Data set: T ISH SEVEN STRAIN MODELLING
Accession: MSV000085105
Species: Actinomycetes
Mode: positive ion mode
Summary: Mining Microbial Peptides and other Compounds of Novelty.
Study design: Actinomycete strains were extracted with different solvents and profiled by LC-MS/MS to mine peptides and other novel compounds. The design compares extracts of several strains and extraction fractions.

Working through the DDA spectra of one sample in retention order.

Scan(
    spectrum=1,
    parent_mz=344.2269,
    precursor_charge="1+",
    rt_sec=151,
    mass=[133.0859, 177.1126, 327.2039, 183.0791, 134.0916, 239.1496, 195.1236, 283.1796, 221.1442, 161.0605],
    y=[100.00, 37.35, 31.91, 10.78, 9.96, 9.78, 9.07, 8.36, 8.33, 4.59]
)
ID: heptaethylene glycol, OCCOCCOCCOCCOCCOCCOCCO; C14H30O8, [M+NH4]+. No standard was run. (p = 0.95).
Ranked candidates for C14H30O8 [M+NH4]+: 95% heptaethylene glycol, OCCOCCOCCOCCOCCOCCOCCO | 5% other
Assigned peaks: 239.1496: C10H23O6+ (piece *OCCOCCOCCOCCOCCO) | 195.1236: C8H19O5+ (piece *OCCOCCOCCOCCO) | 177.1126: C8H17O4+ (piece *CCOCCOCCOCCO) | 161.0605: C10H9O2+ | 133.0859: C6H13O3+ (piece *CCOCCOCCO)

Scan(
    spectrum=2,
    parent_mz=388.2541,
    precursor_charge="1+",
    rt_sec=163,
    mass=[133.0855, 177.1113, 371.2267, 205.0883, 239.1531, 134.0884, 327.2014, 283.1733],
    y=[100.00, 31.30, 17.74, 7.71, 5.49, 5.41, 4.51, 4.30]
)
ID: Octaethylene glycol, OCCOCCOCCOCCOCCOCCOCCOCCO; C16H34O9, [M+NH4]+. No standard was run. (p = 0.90).
Ranked candidates for C16H34O9 [M+NH4]+: 90% Octaethylene glycol, OCCOCCOCCOCCOCCOCCOCCOCCO | 10% other
Assigned peaks: 371.2267: C16H35O9+ | 327.2014: C14H31O8+ (piece *OCCOCCOCCOCCOCCOCCOCCO) | 283.1733: C12H27O7+ (piece *OCCOCCOCCOCCOCCOCCO) | 177.1113: C8H17O4+ (piece *CCOCCOCCOCCO) | 133.0855: C6H13O3+ (piece *CCOCCOCCO)

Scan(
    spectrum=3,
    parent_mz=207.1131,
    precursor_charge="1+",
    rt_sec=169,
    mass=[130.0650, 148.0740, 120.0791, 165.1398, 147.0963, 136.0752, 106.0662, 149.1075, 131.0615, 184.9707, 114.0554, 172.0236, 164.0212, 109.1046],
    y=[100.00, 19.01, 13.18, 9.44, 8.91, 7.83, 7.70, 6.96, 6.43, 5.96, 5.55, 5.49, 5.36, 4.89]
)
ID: Ion formula C11H15N2O2+; adduct and structure open. (p = 0.99).
Assigned peaks: 149.1075: C9H13N2+ | 136.0752: C8H10NO+ | 130.0650: C9H8N+ | 120.0791: C8H10N+ | 114.0554: C5H8NO2+ | 106.0662: C7H8N+
